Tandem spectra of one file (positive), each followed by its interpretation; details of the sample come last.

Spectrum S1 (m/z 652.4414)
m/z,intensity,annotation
67.0543,30,C5H7+
81.0698,25,C6H9+
93.0698,15,C7H9+
95.0854,9,C7H11+
107.0854,11,C8H11+
109.1011,33,C8H13+
133.1010,12,C10H13+
135.1167,10,C10H15+
149.1324,11,C11H17+
195.1378,18,C12H19O2+
353.1954,12,C19H29O6+
423.2730,100,C24H39O6+
424.2764,13,
463.3016,30,
ID: C36H62NO9+; most likely C36H58O9 as [M+NH4]+. No structure assigned. Collision energy 27.5.

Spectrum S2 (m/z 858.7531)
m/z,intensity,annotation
67.0543,72,C5H7+
69.0699,31,C5H9+
79.0541,27,C6H7+
81.0698,100,C6H9+
83.0854,26,C6H11+
91.0541,23,C7H7+
93.0698,36,C7H9+
95.0854,97,C7H11+
102.1276,22,
107.0854,25,C8H11+
109.1011,47,C8H13+
121.1010,29,
561.4869,92,C36H65O4+
599.5025,31,C39H67O4+
ID: The ion is C54H100NO6+. Class: Glycerolipids. Collision energy 27.5.

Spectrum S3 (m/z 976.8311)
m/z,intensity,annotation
69.0699,30,C5H9+
79.0541,40,C6H7+
81.0698,100,C6H9+
83.0854,29,C6H11+
91.0541,41,C7H7+
93.0698,52,C7H9+
95.0854,86,C7H11+
107.0854,33,C8H11+
109.1010,44,C8H13+
119.0854,29,C9H11+
121.1010,43,
131.0854,29,C10H11+
135.1166,28,C10H15+
601.5180,49,C39H69O4+
ID: The ion is C63H110NO6+. Class: Glycerolipids. Collision energy 27.5.

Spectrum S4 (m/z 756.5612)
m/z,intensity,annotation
67.0543,77,C5H7+
79.0541,15,C6H7+
81.0698,44,C6H9+
83.0854,19,C6H11+
93.0698,20,C7H9+
95.0855,30,C7H11+
109.1011,100,C8H13+
119.0854,16,C9H11+
155.1064,17,C9H15O2+
383.2422,81,C21H35O6+
407.2415,18,C23H35O6+
423.2730,22,C24H39O6+
467.3726,15,C28H51O5+
491.3726,51,C30H51O5+
ID: C42H78NO10+; most likely C42H74O10 as [M+NH4]+. No structure assigned. Collision energy 27.5.

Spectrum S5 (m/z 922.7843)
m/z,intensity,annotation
67.0543,77,C5H7+
79.0542,36,C6H7+
81.0698,90,C6H9+
83.0854,35,C6H11+
91.0541,48,C7H7+
93.0698,53,C7H9+
95.0854,93,C7H11+
105.0698,39,C8H9+
109.1011,43,C8H13+
119.0854,46,C9H11+
121.1010,42,
133.1010,43,C10H13+
203.1792,52,C15H23+
601.5178,100,C39H69O4+
ID: Ion formula probably C59H104NO6+. Collision energy 27.5.

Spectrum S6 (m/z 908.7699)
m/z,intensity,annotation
67.0543,77,C5H7+
79.0541,40,C6H7+
81.0698,100,C6H9+
83.0854,32,C6H11+
91.0541,41,C7H7+
93.0697,48,C7H9+
95.0854,100,C7H11+
107.0854,32,C8H11+
109.1011,46,C8H13+
119.0854,40,C9H11+
121.1010,42,
131.0854,46,C10H11+
133.1011,36,C10H13+
575.5023,70,C37H67O4+
ID: Level 3: TG 55:7 | C58H98O6 | [M+NH4]+. Collision energy 27.5.

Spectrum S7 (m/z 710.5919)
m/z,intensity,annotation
57.0701,18,C4H9+
67.0543,60,C5H7+
69.0699,18,C5H9+
71.0855,12,C5H11+
81.0698,37,C6H9+
83.0854,20,C6H11+
95.0854,40,C7H11+
109.1011,100,C8H13+
411.3101,77,C24H43O5+
437.3253,15,C26H45O5+
439.3408,12,C26H47O5+
465.3568,12,C28H49O5+
493.3878,50,C30H53O5+
521.4564,31,C33H61O4+
ID: Ion formula probably C42H80NO7+. Collision energy 27.5.

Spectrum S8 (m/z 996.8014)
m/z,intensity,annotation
79.0541,79,C6H7+
81.0698,100,C6H9+
91.0541,97,C7H7+
93.0698,83,C7H9+
95.0854,92,C7H11+
105.0699,65,C8H9+
107.0854,45,C8H11+
109.1011,52,C8H13+
117.0697,52,C9H9+
119.0855,65,C9H11+
121.1011,53,
131.0854,75,C10H11+
133.1010,40,C10H13+
145.1010,46,C11H13+
ID: The ion is C65H106NO6+. Collision energy 27.5.

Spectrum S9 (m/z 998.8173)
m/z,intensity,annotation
79.0541,65,C6H7+
81.0698,100,C6H9+
91.0541,92,C7H7+
93.0698,77,C7H9+
95.0854,90,C7H11+
105.0698,68,C8H9+
109.1011,52,C8H13+
117.0697,52,C9H9+
119.0854,57,C9H11+
121.1010,43,
131.0853,81,C10H11+
133.1010,47,C10H13+
145.1010,51,C11H13+
653.5490,70,C43H73O4+
ID: Ion formula probably C65H108NO6+. Collision energy 27.5.

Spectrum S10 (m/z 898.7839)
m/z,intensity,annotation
67.0543,63,C5H7+
69.0699,27,C5H9+
79.0542,21,C6H7+
81.0698,87,C6H9+
83.0855,28,C6H11+
93.0698,36,C7H9+
95.0854,73,C7H11+
97.1011,16,C7H13+
107.0854,24,C8H11+
109.1010,38,C8H13+
121.1011,27,
135.1167,23,C10H15+
599.5020,55,C39H67O4+
601.5183,100,C39H69O4+
ID: Lipid: TG 54:5 (C57H100O6, [M+NH4]+). Collision energy 27.5.

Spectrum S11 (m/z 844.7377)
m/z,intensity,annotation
67.0543,45,C5H7+
71.0855,40,C5H11+
81.0698,48,C6H9+
91.0541,32,C7H7+
93.0698,26,C7H9+
95.0854,61,C7H11+
105.0696,25,C8H9+
109.1011,30,C8H13+
119.0854,33,C9H11+
133.1010,37,C10H13+
203.1793,56,C15H23+
269.2262,35,C20H29+
287.2366,27,C20H31O+
523.4715,100,C33H63O4+
ID: C53H98NO6+; most likely C53H94O6 as [M+NH4]+. No structure assigned. Collision energy 27.5.

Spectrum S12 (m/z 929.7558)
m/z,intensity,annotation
67.0543,88,C5H7+
69.0699,54,C5H9+
74.0963,42,
79.0540,53,C6H7+
81.0698,100,C6H9+
83.0853,39,C6H11+
91.0541,59,C7H7+
93.0697,48,C7H9+
95.0853,91,C7H11+
105.0698,35,C8H9+
107.0854,37,C8H11+
109.1010,50,C8H13+
121.1009,37,
929.7442,46,
ID: Ion formula probably C59H102NaO6+. Collision energy 27.5.

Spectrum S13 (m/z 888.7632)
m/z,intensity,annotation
67.0543,24,C5H7+
69.0699,15,C5H9+
71.0855,13,C5H11+
79.0542,14,C6H7+
81.0698,33,C6H9+
83.0854,14,C6H11+
93.0698,10,C7H9+
95.0854,37,C7H11+
97.1010,13,C7H13+
109.1011,24,C8H13+
121.1010,11,
575.5031,19,C37H67O4+
577.5181,100,C37H69O4+
578.5218,12,
ID: C55H102NO7+; most likely C55H98O7 as [M+NH4]+. No structure assigned. Collision energy 27.5.

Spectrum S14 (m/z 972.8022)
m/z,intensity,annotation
79.0541,70,C6H7+
81.0698,99,C6H9+
91.0541,100,C7H7+
93.0697,70,C7H9+
95.0854,96,C7H11+
105.0697,78,C8H9+
107.0854,45,C8H11+
117.0697,68,C9H9+
119.0854,72,C9H11+
121.1010,46,
131.0853,72,C10H11+
133.1010,51,C10H13+
145.1009,44,C11H13+
627.5334,71,C41H71O4+
ID: The ion is C63H106NO6+. Collision energy 27.5.

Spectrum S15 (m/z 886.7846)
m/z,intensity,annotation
67.0543,66,C5H7+
69.0699,44,C5H9+
79.0541,34,C6H7+
81.0698,100,C6H9+
83.0854,44,C6H11+
93.0698,35,C7H9+
95.0854,98,C7H11+
97.1011,31,C7H13+
109.1011,47,C8H13+
121.1011,38,
135.1167,30,C10H15+
587.5024,70,C38H67O4+
589.5178,72,C38H69O4+
601.5176,65,C39H69O4+
ID: The ion is C56H104NO6+. Collision energy 27.5.

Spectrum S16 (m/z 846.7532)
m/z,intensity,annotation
67.0543,70,C5H7+
69.0699,38,C5H9+
71.0855,25,C5H11+
81.0698,87,C6H9+
83.0854,35,C6H11+
93.0698,29,C7H9+
95.0854,100,C7H11+
109.1011,47,C8H13+
121.1010,29,
547.4713,46,C35H63O4+
549.4869,87,C35H65O4+
573.4874,37,C37H65O4+
575.5042,33,C37H67O4+
601.5170,29,C39H69O4+
ID: [M+NH4]+ of TG 50:3, C53H96O6 (rule-based lipid annotation). Collision energy 27.5.

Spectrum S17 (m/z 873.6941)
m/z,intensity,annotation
67.0543,69,C5H7+
69.0700,35,C5H9+
71.0855,38,C5H11+
79.0542,40,C6H7+
81.0698,94,C6H9+
83.0856,31,C6H11+
85.1009,22,C6H13+
91.0541,40,C7H7+
93.0697,42,C7H9+
95.0854,100,C7H11+
102.1275,22,
107.0852,31,C8H11+
109.1010,62,C8H13+
121.1009,25,
ID: Ion formula probably C55H94NaO6+. Collision energy 27.5.

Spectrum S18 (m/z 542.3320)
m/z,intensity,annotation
67.0543,41,C5H7+
79.0542,11,C6H7+
81.0698,16,C6H9+
83.0853,9,C6H11+
85.0283,17,C4H5O2+
93.0697,10,C7H9+
109.1011,62,C8H13+
155.1063,14,C9H15O2+
173.1170,16,C9H17O3+
195.1376,10,C12H19O2+
313.1638,48,C16H25O6+
353.1950,100,C19H29O6+
383.2423,31,C21H35O6+
423.2728,52,C24H39O6+
ID: C28H48NO9+; most likely C28H44O9 as [M+NH4]+. No structure assigned. Collision energy 27.5.

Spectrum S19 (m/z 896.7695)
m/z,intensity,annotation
67.0543,42,C5H7+
71.0855,55,C5H11+
81.0698,61,C6H9+
83.0854,29,C6H11+
85.1011,24,C6H13+
91.0541,40,C7H7+
93.0698,26,C7H9+
95.0854,66,C7H11+
105.0698,24,C8H9+
109.1011,39,C8H13+
119.0854,27,C9H11+
131.0854,33,C10H11+
313.2732,25,C19H37O3+
551.5027,100,C35H67O4+
ID: triacylglycerol; TG 54:6; C57H98O6; [M+NH4]+. Collision energy 27.5.

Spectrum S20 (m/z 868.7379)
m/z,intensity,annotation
67.0543,42,C5H7+
71.0855,45,C5H11+
79.0542,31,C6H7+
81.0698,64,C6H9+
83.0854,23,C6H11+
85.1010,27,C6H13+
91.0541,37,C7H7+
93.0698,30,C7H9+
95.0854,70,C7H11+
105.0697,24,C8H9+
109.1010,42,C8H13+
119.0855,25,C9H11+
131.0854,28,C10H11+
523.4716,100,C33H63O4+
ID: C55H98NO6+; most likely C55H94O6 as [M+NH4]+. No structure assigned. Collision energy 27.5.

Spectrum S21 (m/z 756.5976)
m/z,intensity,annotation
57.0701,38,C4H9+
67.0543,89,C5H7+
71.0855,31,C5H11+
79.0541,27,C6H7+
81.0698,72,C6H9+
83.0855,25,C6H11+
91.0542,34,C7H7+
93.0698,26,C7H9+
95.0854,61,C7H11+
109.1011,100,C8H13+
119.0855,25,C9H11+
383.2422,69,C21H35O6+
491.3724,49,
523.4715,59,C33H63O4+
ID: Ion formula probably C43H82NO9+. Collision energy 27.5.

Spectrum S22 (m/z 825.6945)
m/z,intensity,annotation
67.0543,100,C5H7+
69.0699,35,C5H9+
71.0854,36,C5H11+
79.0542,28,C6H7+
81.0698,100,C6H9+
83.0854,32,C6H11+
91.0540,33,C7H7+
93.0699,40,C7H9+
95.0854,98,C7H11+
97.1010,29,C7H13+
109.1011,79,C8H13+
121.1011,28,
451.3411,22,C27H47O5+
477.3570,27,C29H49O5+
ID: Ion formula probably C51H94NaO6+. Collision energy 27.5.

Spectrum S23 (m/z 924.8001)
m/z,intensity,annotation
67.0543,71,C5H7+
69.0699,40,C5H9+
79.0541,39,C6H7+
81.0698,89,C6H9+
83.0854,39,C6H11+
91.0541,46,C7H7+
93.0698,51,C7H9+
95.0854,100,C7H11+
105.0697,37,C8H9+
109.1011,46,C8H13+
119.0855,37,C9H11+
121.1011,57,
133.1011,48,C10H13+
603.5341,54,C39H71O4+
ID: [M+NH4]+ of TG 56:6, C59H102O6 (rule-based lipid annotation). Collision energy 27.5.

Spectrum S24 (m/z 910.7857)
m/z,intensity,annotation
67.0543,71,C5H7+
69.0698,46,C5H9+
79.0541,40,C6H7+
81.0698,100,C6H9+
83.0854,41,C6H11+
91.0541,47,C7H7+
93.0698,42,C7H9+
95.0854,97,C7H11+
109.1011,53,C8H13+
121.1010,52,
131.0854,49,C10H11+
135.1165,42,C10H15+
201.1633,44,C15H21+
577.5184,89,C37H69O4+
ID: The ion is C58H104NO6+. Collision energy 27.5.

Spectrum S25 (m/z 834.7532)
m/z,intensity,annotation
67.0543,67,C5H7+
69.0699,35,C5H9+
71.0855,49,C5H11+
79.0541,27,C6H7+
81.0698,100,C6H9+
83.0854,35,C6H11+
85.1011,31,C6H13+
93.0698,27,C7H9+
95.0854,90,C7H11+
102.1276,33,
109.1011,58,C8H13+
537.4871,74,C34H65O4+
561.4877,67,C36H65O4+
575.5030,53,C37H67O4+
ID: The ion is C52H100NO6+. Class: Glycerolipids. Collision energy 27.5.

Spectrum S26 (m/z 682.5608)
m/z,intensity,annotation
57.0701,41,C4H9+
67.0543,40,C5H7+
69.0699,26,C5H9+
71.0855,33,C5H11+
79.0541,53,C6H7+
81.0698,53,C6H9+
85.1011,24,C6H13+
95.0854,48,C7H11+
97.0647,26,C6H9O+
109.1011,63,C8H13+
409.2944,100,C24H41O5+
437.3258,88,C26H45O5+
465.3568,25,C28H49O5+
523.4714,64,C33H63O4+
ID: Ion formula probably C40H76NO7+. Collision energy 27.5.

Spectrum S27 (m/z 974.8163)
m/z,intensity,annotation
79.0541,54,C6H7+
81.0698,100,C6H9+
91.0541,86,C7H7+
93.0698,71,C7H9+
95.0854,92,C7H11+
105.0698,59,C8H9+
107.0853,38,C8H11+
117.0697,48,C9H9+
119.0854,66,C9H11+
121.1010,47,
131.0854,60,C10H11+
133.1010,58,C10H13+
145.1010,38,C11H13+
203.1793,45,C15H23+
ID: Ion formula probably C63H108NO6+. Collision energy 27.5.

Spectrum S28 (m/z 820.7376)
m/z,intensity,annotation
57.0701,55,C4H9+
67.0543,62,C5H7+
69.0699,34,C5H9+
71.0855,54,C5H11+
81.0698,92,C6H9+
83.0854,29,C6H11+
85.1011,31,C6H13+
95.0854,100,C7H11+
109.1011,60,C8H13+
123.1166,23,
521.4557,53,C33H61O4+
523.4713,88,C33H63O4+
547.4713,73,C35H63O4+
575.5026,56,C37H67O4+
ID: Lipid: TG 48:2 (C51H94O6, [M+NH4]+). Collision energy 27.5.

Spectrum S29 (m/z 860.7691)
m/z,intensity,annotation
67.0543,64,C5H7+
69.0699,47,C5H9+
71.0855,28,C5H11+
81.0698,94,C6H9+
83.0854,41,C6H11+
93.0698,31,C7H9+
95.0854,100,C7H11+
109.1011,55,C8H13+
121.1011,31,
561.4874,46,C36H65O4+
563.5025,81,C36H67O4+
575.5026,36,C37H67O4+
587.5024,28,C38H67O4+
601.5180,27,C39H69O4+
ID: The ion is C54H102NO6+. Collision energy 27.5.

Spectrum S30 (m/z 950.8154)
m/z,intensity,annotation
67.0543,63,C5H7+
69.0699,38,C5H9+
79.0542,43,C6H7+
81.0698,100,C6H9+
83.0854,34,C6H11+
91.0541,37,C7H7+
93.0698,53,C7H9+
95.0854,78,C7H11+
107.0855,34,C8H11+
109.1011,46,C8H13+
121.1010,44,
131.0854,32,C10H11+
135.1166,34,C10H15+
651.5351,30,C43H71O4+
ID: [M+NH4]+ of TG 58:7, C61H104O6 (rule-based lipid annotation). Collision energy 27.5.
